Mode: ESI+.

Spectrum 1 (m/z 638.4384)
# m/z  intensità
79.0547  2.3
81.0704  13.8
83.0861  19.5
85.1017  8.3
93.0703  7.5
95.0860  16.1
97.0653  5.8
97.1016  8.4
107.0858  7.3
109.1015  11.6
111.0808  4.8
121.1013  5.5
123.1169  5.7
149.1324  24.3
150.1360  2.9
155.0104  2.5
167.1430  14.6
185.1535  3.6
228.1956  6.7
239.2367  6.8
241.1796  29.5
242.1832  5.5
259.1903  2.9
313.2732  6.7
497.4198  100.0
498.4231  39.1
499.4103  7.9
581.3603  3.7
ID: Composition C32H65NO9P+; not identified further. Likely class: Glycerophospholipids. tR 5.6 min.
Peak formulas, by exact mass: 81.0704 C6H9+ | 83.0861 C6H11+ | 85.1017 C6H13+ | 93.0703 C7H9+ | 95.0860 C7H11+ | 97.0653 C6H9O+ | 97.1016 C7H13+ | 107.0858 C8H11+ | 109.1015 C8H13+ | 111.0808 C7H11O+ | 121.1013 C9H13+ | 123.1169 C9H15+ | 149.1324 C11H17+ | 167.1430 C11H19O+ | 228.1956 C13H26NO2+ | 239.2367 C16H31O+ | 241.1796 C14H25O3+ | 313.2732 C19H37O3+ | 497.4198 C30H57O5+

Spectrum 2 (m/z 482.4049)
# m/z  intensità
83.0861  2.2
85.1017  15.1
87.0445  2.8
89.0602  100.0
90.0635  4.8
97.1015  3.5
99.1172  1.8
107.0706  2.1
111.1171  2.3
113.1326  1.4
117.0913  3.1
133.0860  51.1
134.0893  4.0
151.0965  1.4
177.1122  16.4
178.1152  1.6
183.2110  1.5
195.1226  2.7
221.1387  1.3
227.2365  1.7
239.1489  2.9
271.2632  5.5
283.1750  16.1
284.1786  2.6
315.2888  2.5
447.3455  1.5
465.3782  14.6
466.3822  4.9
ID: Likely formula C25H52O7 ([M+NH4]+, ion C25H56NO7+). tR 5.7 min.
Possible structures for C25H52O7 [M+NH4]+ (probability): CCCCCCCCCCCCCOCCOCCOCCOCCOCCOCCO (0.30) | CC(C)CCCCCCCCCCOCCOCCOCCOCCOCCOCCO (0.12) | not listed (0.58)
Peak formulas, by exact mass: 85.1017 C6H13+ | 283.1750 C12H27O7+ | 465.3782 C25H53O7+ (loss of NH3)

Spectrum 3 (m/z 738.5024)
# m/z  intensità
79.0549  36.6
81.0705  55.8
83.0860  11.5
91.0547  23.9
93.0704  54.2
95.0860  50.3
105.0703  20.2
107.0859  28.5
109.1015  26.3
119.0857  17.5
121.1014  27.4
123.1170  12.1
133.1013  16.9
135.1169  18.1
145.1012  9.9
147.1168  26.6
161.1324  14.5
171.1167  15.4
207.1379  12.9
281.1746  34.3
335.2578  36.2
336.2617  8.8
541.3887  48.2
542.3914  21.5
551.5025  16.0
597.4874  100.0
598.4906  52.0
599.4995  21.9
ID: Composition C39H74NNaO8P+; not identified further. Likely class: Glycerophospholipids. This ion alone may not settle the call. tR 5.6 min.
Peak formulas, by exact mass: 79.0549 C6H7+ | 81.0705 C6H9+ | 83.0860 C6H11+ | 91.0547 C7H7+ | 93.0704 C7H9+ | 95.0860 C7H11+ | 105.0703 C8H9+ | 107.0859 C8H11+ | 109.1015 C8H13+ | 119.0857 C9H11+ | 121.1014 C9H13+ | 123.1170 C9H15+ | 133.1013 C10H13+ | 135.1169 C10H15+ | 145.1012 C11H13+ | 147.1168 C11H15+ | 161.1324 C12H17+ | 171.1167 C13H15+ | 207.1379 C13H19O2+ | 281.1746 C16H25O4+ | 599.4995 C37H68NaO4+

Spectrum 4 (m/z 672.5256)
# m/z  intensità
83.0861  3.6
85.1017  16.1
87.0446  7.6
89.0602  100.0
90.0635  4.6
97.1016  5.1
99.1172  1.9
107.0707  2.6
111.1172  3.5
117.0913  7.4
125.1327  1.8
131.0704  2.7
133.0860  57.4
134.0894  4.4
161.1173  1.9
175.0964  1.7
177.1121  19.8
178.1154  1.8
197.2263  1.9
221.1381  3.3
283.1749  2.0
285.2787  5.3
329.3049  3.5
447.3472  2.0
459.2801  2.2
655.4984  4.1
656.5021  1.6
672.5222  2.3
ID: Likely formula C34H70O11 ([M+NH4]+, ion C34H74NO11+). Likely class: Organooxygen compounds. tR 5.8 min.
Possible structures for C34H70O11 [M+NH4]+ (probability): CCCCCCCCCCCCCCOCCOCCOCCOCCOCCOCCOCCOCCOCCOCCO (0.50) | not listed (0.50)
Peak formulas, by exact mass: 85.1017 C6H13+ | 87.0446 C4H7O2+ | 89.0602 C4H9O2+ | 97.1016 C7H13+ | 117.0913 C6H13O2+ | 133.0860 C6H13O3+ | 177.1121 C8H17O4+ | 285.2787 C18H37O2+ | 655.4984 C34H71O11+ (loss of NH3) | 672.5222 precursor

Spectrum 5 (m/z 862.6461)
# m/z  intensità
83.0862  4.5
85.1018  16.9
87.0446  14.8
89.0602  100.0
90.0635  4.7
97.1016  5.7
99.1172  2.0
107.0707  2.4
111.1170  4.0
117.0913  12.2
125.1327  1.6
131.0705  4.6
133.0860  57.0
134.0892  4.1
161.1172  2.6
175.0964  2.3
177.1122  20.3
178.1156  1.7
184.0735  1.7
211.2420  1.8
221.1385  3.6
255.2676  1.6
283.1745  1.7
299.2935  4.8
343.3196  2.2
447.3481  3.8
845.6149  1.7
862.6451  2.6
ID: Likely formula C43H88O15 ([M+NH4]+, ion C43H92NO15+). Likely class: Organooxygen compounds. tR 5.8 min.
Possible structures for C43H88O15 [M+NH4]+ (probability): CCCCCCCCCCCCCCCOCCOCCOCCOCCOCCOCCOCCOCCOCCOCCOCCOCCOCCOCCO (0.30) | not listed (0.70)
Peak formulas, by exact mass: 83.0862 C6H11+ | 85.1018 C6H13+ | 87.0446 C4H7O2+ | 89.0602 C4H9O2+ | 97.1016 C7H13+ | 117.0913 C6H13O2+ | 131.0705 C6H11O3+ | 133.0860 C6H13O3+ | 177.1122 C8H17O4+ | 862.6451 precursor

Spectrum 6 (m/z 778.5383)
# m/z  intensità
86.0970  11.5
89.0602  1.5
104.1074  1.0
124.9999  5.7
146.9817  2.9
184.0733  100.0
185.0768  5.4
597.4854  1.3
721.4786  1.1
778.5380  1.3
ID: Likely formula C44H76NO8P ([M+H]+, ion C44H77NO8P+). Likely class: Glycerophospholipids. tR 5.8 min.
Peak formulas, by exact mass: 86.0970 C5H12N+ | 124.9999 C2H6O4P+ | 184.0733 C5H15NO4P+ | 778.5380 precursor

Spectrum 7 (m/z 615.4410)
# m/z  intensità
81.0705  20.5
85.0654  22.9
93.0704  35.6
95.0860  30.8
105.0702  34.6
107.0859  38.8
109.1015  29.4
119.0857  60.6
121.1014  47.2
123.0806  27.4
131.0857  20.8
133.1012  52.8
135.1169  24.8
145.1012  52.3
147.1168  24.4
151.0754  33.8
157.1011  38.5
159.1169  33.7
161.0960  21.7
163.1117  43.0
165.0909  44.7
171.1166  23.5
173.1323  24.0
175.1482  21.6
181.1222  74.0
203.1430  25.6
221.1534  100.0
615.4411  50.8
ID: Tentative composition C41H59O4+. tR 5.8 min.
Peak formulas, by exact mass: 81.0705 C6H9+ | 85.0654 C5H9O+ | 93.0704 C7H9+ | 95.0860 C7H11+ | 105.0702 C8H9+ | 107.0859 C8H11+ | 109.1015 C8H13+ | 119.0857 C9H11+ | 121.1014 C9H13+ | 123.0806 C8H11O+ | 131.0857 C10H11+ | 133.1012 C10H13+ | 135.1169 C10H15+ | 145.1012 C11H13+ | 147.1168 C11H15+ | 151.0754 C9H11O2+ | 157.1011 C12H13+ | 159.1169 C12H15+ | 161.0960 C11H13O+ | 163.1117 C11H15O+ | 165.0909 C10H13O2+ | 171.1166 C13H15+ | 173.1323 C13H17+ | 175.1482 C13H19+ | 181.1222 C11H17O2+ | 203.1430 C14H19O+ | 221.1534 C14H21O2+ | 615.4411 precursor

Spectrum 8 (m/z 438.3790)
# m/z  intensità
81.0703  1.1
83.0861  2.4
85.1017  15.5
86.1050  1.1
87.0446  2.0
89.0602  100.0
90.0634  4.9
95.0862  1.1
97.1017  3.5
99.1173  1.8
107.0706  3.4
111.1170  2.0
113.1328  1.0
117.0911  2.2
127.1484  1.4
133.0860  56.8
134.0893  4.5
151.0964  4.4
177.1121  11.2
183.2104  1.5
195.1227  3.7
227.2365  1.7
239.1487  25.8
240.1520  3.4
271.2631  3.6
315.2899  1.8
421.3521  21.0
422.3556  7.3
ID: Likely formula C23H48O6 ([M+NH4]+, ion C23H52NO6+). Likely class: Organooxygen compounds. tR 5.7 min.
Possible structures for C23H48O6 [M+NH4]+ (probability): 2-[2-[2-[2-(2-tridecoxyethoxy)ethoxy]ethoxy]ethoxy]ethanol, CCCCCCCCCCCCCOCCOCCOCCOCCOCCO (0.30) | not listed (0.70)
Peak formulas, by exact mass: 85.1017 C6H13+ | 151.0964 C6H15O4+ | 239.1487 C10H23O6+ | 421.3521 C23H49O6+ (loss of NH3)

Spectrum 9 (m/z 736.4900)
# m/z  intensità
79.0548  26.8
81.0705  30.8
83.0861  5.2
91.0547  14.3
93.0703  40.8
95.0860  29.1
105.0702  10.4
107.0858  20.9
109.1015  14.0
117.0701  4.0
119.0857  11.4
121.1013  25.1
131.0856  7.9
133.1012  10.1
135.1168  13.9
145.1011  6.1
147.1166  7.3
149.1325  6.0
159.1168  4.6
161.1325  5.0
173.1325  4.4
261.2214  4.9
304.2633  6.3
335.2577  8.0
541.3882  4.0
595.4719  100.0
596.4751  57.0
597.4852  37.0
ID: phosphatidylethanolamine; PE 36:6; C41H70NO8P; [M+H]+. tR 5.7 min.
Peak formulas, by exact mass: 79.0548 C6H7+ | 81.0705 C6H9+ | 83.0861 C6H11+ | 91.0547 C7H7+ | 93.0703 C7H9+ | 95.0860 C7H11+ | 105.0702 C8H9+ | 107.0858 C8H11+ | 109.1015 C8H13+ | 117.0701 C9H9+ | 119.0857 C9H11+ | 121.1013 C9H13+ | 131.0856 C10H11+ | 133.1012 C10H13+ | 135.1168 C10H15+ | 145.1011 C11H13+ | 147.1166 C11H15+ | 149.1325 C11H17+ | 159.1168 C12H15+ | 161.1325 C12H17+ | 173.1325 C13H17+ | 261.2214 C18H29O+ | 304.2633 C20H34NO+ | 335.2577 C21H35O3+

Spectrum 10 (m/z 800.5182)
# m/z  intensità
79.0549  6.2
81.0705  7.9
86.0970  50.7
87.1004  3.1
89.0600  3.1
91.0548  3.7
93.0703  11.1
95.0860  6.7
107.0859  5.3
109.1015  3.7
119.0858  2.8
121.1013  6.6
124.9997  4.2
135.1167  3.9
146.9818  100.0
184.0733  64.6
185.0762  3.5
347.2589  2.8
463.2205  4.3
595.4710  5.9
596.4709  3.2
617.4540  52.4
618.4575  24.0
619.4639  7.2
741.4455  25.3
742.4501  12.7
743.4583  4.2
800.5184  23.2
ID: Likely formula C44H76NO8P ([M+Na]+, ion C44H76NNaO8P+). tR 5.6 min.
Peak formulas, by exact mass: 79.0549 C6H7+ | 81.0705 C6H9+ | 86.0970 C5H12N+ | 93.0703 C7H9+ | 95.0860 C7H11+ | 107.0859 C8H11+ | 121.1013 C9H13+ | 146.9818 C2H5NaO4P+ | 741.4455 C41H67NaO8P+ (loss of C3H9N) | 800.5184 precursor

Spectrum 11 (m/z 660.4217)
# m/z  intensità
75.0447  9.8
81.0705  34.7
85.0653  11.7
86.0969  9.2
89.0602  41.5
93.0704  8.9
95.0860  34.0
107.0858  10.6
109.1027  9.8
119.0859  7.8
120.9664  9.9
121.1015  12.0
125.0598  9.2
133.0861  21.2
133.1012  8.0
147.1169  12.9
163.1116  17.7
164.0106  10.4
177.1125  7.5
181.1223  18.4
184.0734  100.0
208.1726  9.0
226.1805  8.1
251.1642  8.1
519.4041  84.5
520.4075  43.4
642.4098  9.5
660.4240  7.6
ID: Composition C32H64NNaO9P+; not identified further. Likely class: Glycerophospholipids. This ion alone may not settle the call. tR 5.6 min.
Peak formulas, by exact mass: 75.0447 C3H7O2+ | 81.0705 C6H9+ | 85.0653 C5H9O+ | 86.0969 C5H12N+ | 93.0704 C7H9+ | 95.0860 C7H11+ | 107.0858 C8H11+ | 119.0859 C9H11+ | 121.1015 C9H13+ | 125.0598 C7H9O2+ | 133.1012 C10H13+ | 147.1169 C11H15+ | 163.1116 C11H15O+ | 181.1223 C11H17O2+ | 226.1805 C13H24NO2+ | 251.1642 C15H23O3+ | 519.4041 C30H56NaO5+ | 642.4098 C32H62NNaO8P+ (loss of H2O) | 660.4240 precursor

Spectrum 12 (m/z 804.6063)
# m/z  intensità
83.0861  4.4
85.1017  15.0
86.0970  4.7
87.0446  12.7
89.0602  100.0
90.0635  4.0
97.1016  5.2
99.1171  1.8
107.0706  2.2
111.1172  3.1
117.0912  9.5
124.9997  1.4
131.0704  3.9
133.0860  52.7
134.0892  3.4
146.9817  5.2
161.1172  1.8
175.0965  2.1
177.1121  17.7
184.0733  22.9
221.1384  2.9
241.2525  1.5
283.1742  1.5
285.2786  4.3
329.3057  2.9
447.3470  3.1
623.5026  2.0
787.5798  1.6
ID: Likely formula C40H82O14 ([M+NH4]+, ion C40H86NO14+). Likely class: Organooxygen compounds. tR 5.7 min.
Possible structures for C40H82O14 [M+NH4]+ (probability): CCCCCCCCCCCCCCOCCOCCOCCOCCOCCOCCOCCOCCOCCOCCOCCOCCOCCO (0.49) | not listed (0.51)
Peak formulas, by exact mass: 83.0861 C6H11+ | 85.1017 C6H13+ | 87.0446 C4H7O2+ | 89.0602 C4H9O2+ | 97.1016 C7H13+ | 117.0912 C6H13O2+ | 133.0860 C6H13O3+ | 177.1121 C8H17O4+ | 184.0733 C9H12O4+• | 285.2786 C18H37O2+

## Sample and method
Organism: Zea mays
Mass spectrometer: Q-Exactive
Run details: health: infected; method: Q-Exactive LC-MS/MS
Data set: 3D-Maize I
